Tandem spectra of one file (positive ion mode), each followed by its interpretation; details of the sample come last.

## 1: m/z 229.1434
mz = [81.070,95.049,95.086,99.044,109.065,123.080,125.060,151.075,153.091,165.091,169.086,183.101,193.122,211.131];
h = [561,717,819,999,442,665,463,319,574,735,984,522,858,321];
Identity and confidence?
C12H21O4+; most likely C12H20O4 as [M+H]+. No structure assigned. (p = 0.98). Elutes at 2.6 min.
Annotated peaks: 81.070 = C6H9+; 95.049 = C6H7O+; 95.086 = C7H11+; 99.044 = C5H7O2+; 109.065 = C7H9O+; 123.080 = C8H11O+; 125.060 = C7H9O2+; 151.075 = C9H11O2+ (C3H10O2 lost); 153.091 = C9H13O2+ (C3H8O2 lost); 165.091 = C10H13O2+ (C2H8O2 lost); 169.086 = C9H13O3+ (C3H8O lost); 183.101 = C10H15O3+ (C2H6O lost); 193.122 = C12H17O2+ (2 H2O lost)

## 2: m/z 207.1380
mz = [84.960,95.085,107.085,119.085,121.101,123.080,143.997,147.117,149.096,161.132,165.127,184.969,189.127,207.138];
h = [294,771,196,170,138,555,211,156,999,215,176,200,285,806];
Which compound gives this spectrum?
Ion formula C13H19O2+; adduct and structure open. (p = 0.98). Elutes at 2.6 min.
Annotated peaks: 95.085 = C7H11+; 107.085 = C8H11+; 119.085 = C9H11+ (C4H8O2 lost); 121.101 = C9H13+ (C4H6O2 lost); 123.080 = C8H11O+ (C5H8O lost); 147.117 = C11H15+ (C2H4O2 lost); 149.096 = C10H13O+ (C3H6O lost); 161.132 = C12H17+ (CH2O2 lost); 165.127 = C11H17O+ (C2H2O lost); 189.127 = C13H17O+ (H2O lost); 207.138 = C13H19O2+ precursor

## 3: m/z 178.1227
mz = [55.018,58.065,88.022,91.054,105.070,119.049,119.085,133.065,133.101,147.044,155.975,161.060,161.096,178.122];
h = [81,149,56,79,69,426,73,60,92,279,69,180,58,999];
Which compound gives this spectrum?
Ion formula C11H16NO+; adduct and structure open. (p = 0.94). Elutes at 2.6 min.
Chance of each structure for C11H16NO [M]+: trimethyl(phenacyl)azanium, C[N+](C)(C)CC(=O)c1ccccc1 0.33; something else 0.67
Annotated peaks: 55.018 = C3H3O+; 58.065 = C3H8N+; 91.054 = C7H7+ (C4H9NO lost); 105.070 = C8H9+ (C3H7NO lost); 119.049 = C8H7O+ (C3H9N lost); 119.085 = C9H11+ (C2H5NO lost); 133.065 = C9H9O+ (C2H7N lost); 133.101 = C10H13+ (CH3NO lost); 161.096 = C11H13O+ (NH3 lost); 178.122 = C11H16NO+ precursor

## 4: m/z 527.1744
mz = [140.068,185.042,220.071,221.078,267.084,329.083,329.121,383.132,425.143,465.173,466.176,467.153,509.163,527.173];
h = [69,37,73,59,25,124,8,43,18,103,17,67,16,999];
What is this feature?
C22H32NaO13+; most likely C22H32O13 as [M+Na]+. No structure assigned. Likely class: Saccharolipids. (p = 0.99). Elutes at 2.7 min.
Chance of each structure for C22H32O13 [M+Na]+: COc1cc(CCO)cc(OC)c1OC1OC(COC(=O)CC(C)(O)CC(=O)O)C(O)C(O)C1O (in silico) 0.10; COc1cc(CC(O)CO)ccc1OC1OC(COC(=O)CC(C)(O)CC(=O)O)C(O)C(O)C1O (in silico) 0.04; something else 0.86
Annotated peaks: 185.042 = C6H10NaO5+; 220.071 = C10H13NaO4+•; 221.078 = C10H14NaO4+; 267.084 = C11H16NaO6+; 329.083 = C12H18NaO9+; 329.121 = C13H22NaO8+; 383.132 = C16H24NaO9+; 425.143 = C20H25O10+; 465.173 = C21H30NaO10+ (CH2O3 lost); 467.153 = C20H28NaO11+ (C2H4O2 lost); 509.163 = C22H30NaO12+ (H2O lost); 527.173 = C22H32NaO13+ precursor

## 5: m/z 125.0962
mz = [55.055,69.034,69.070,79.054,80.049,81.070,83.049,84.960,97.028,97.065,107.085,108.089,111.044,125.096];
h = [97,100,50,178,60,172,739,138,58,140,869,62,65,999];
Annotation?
Ion formula C8H13O+; adduct and structure open. May be an in-source fragment. (p = 1.00). Elutes at 2.7 min.
Annotated peaks: 55.055 = C4H7+ (C4H6O lost); 69.034 = C4H5O+ (C4H8 lost); 69.070 = C5H9+ (C3H4O lost); 79.054 = C6H7+ (C2H6O lost); 81.070 = C6H9+ (C2H4O lost); 83.049 = C5H7O+ (C3H6 lost); 97.065 = C6H9O+ (C2H4 lost); 107.085 = C8H11+ (H2O lost); 125.096 = C8H13O+ precursor

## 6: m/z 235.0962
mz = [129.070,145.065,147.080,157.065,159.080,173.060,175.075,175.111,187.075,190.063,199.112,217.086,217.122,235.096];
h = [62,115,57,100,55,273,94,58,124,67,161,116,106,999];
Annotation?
Ion formula C13H15O4+; adduct and structure open. (p = 1.00). Elutes at 2.7 min.
Annotated peaks: 129.070 = C10H9+; 145.065 = C10H9O+ (C3H6O3 lost); 147.080 = C10H11O+ (C3H4O3 lost); 157.065 = C11H9O+ (C2H6O3 lost); 159.080 = C11H11O+ (C2H4O3 lost); 173.060 = C11H9O2+ (C2H6O2 lost); 175.075 = C11H11O2+ (C2H4O2 lost); 187.075 = C12H11O2+ (CH4O2 lost); 190.063 = C11H10O3+•; 217.086 = C13H13O3+ (H2O lost); 235.096 = C13H15O4+ precursor

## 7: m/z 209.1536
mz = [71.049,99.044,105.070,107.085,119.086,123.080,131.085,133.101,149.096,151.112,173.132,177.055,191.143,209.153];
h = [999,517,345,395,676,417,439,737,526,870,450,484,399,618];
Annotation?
Ion formula C13H21O2+; adduct and structure open. (p = 1.00). Elutes at 2.7 min.
Annotated peaks: 71.049 = C4H7O+; 99.044 = C5H7O2+; 105.070 = C8H9+; 107.085 = C8H11+; 119.086 = C9H11+ (C4H10O2 lost); 123.080 = C8H11O+ (C5H10O lost); 131.085 = C10H11+ (C3H10O2 lost); 133.101 = C10H13+ (C3H8O2 lost); 149.096 = C10H13O+ (C3H8O lost); 151.112 = C10H15O+ (C3H6O lost); 173.132 = C13H17+ (2 H2O lost); 191.143 = C13H19O+ (H2O lost); 209.153 = C13H21O2+ precursor

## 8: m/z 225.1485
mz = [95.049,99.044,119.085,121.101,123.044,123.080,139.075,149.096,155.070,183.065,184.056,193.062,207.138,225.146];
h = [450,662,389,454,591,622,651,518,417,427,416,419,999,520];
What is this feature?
Ion formula C13H21O3+; adduct and structure open. (p = 1.00). Elutes at 2.8 min.
Annotated peaks: 95.049 = C6H7O+; 99.044 = C5H7O2+; 119.085 = C9H11+; 121.101 = C9H13+; 123.044 = C7H7O2+; 123.080 = C8H11O+; 139.075 = C8H11O2+ (C5H10O lost); 149.096 = C10H13O+ (C3H8O2 lost); 155.070 = C8H11O3+ (C5H10 lost); 207.138 = C13H19O2+ (H2O lost); 225.146 = C13H21O3+ precursor

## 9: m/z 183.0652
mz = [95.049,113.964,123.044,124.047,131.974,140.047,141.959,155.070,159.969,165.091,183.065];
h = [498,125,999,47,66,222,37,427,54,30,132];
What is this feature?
Level 2: Syringaldehyde | C9H10O4 | [M+H]+ | COc1cc(C=O)cc(OC)c1O. Class: Benzenoids / Phenols. Elutes at 2.8 min.
Annotated peaks: 95.049 = C6H7O+ (C3H4O3 lost); 123.044 = C7H7O2+ (C2H4O2 lost); 140.047 = C7H8O3+•; 155.070 = C8H11O3+ (CO lost); 183.065 = C9H11O4+ precursor

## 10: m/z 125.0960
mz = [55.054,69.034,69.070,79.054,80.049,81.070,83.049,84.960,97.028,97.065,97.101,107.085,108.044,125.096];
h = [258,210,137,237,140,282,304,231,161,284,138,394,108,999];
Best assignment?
Ion formula C8H13O+; adduct and structure open. May be an in-source fragment. (p = 0.99). Elutes at 2.9 min.
Annotated peaks: 55.054 = C4H7+ (C4H6O lost); 69.034 = C4H5O+ (C4H8 lost); 69.070 = C5H9+ (C3H4O lost); 79.054 = C6H7+ (C2H6O lost); 81.070 = C6H9+ (C2H4O lost); 83.049 = C5H7O+ (C3H6 lost); 97.065 = C6H9O+ (C2H4 lost); 97.101 = C7H13+ (CO lost); 107.085 = C8H11+ (H2O lost); 125.096 = C8H13O+ precursor

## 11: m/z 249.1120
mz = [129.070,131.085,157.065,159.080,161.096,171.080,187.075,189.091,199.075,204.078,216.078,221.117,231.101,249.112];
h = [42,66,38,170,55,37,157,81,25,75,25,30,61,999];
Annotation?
Ion formula C14H17O4+; adduct and structure open. (p = 1.00). Elutes at 3.0 min.
Annotated peaks: 129.070 = C10H9+; 131.085 = C10H11+; 157.065 = C11H9O+ (C3H8O3 lost); 159.080 = C11H11O+ (C3H6O3 lost); 161.096 = C11H13O+ (C3H4O3 lost); 171.080 = C12H11O+ (C2H6O3 lost); 187.075 = C12H11O2+ (C2H6O2 lost); 189.091 = C12H13O2+ (C2H4O2 lost); 199.075 = C13H11O2+ (CH6O2 lost); 204.078 = C12H12O3+•; 216.078 = C13H12O3+•; 221.117 = C13H17O3+ (CO lost); 231.101 = C14H15O3+ (H2O lost); 249.112 = C14H17O4+ precursor

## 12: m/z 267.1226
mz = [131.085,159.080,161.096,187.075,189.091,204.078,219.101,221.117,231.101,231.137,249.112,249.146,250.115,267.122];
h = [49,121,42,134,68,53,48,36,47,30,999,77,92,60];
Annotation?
C14H19O5+; most likely C14H18O5 as [M+H]+. No structure assigned. (p = 0.95). Elutes at 3.0 min.
Annotated peaks: 131.085 = C10H11+; 159.080 = C11H11O+; 161.096 = C11H13O+; 187.075 = C12H11O2+ (C2H8O3 lost); 189.091 = C12H13O2+ (C2H6O3 lost); 219.101 = C13H15O3+ (CH4O2 lost); 231.101 = C14H15O3+ (2 H2O lost); 249.112 = C14H17O4+ (H2O lost); 267.122 = C14H19O5+ precursor

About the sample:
Source given for the study: built environment
Instrument: Q Exactive
Study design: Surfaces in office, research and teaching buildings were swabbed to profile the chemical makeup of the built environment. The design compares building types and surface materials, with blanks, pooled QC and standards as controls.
Run details: material: metal surface swab; extract: 50% ethanol; method: C18 positive ESI Q Exactive Plus; surface location: elevator_floorButton; setting: office building
Title: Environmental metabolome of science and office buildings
Tags: built environment
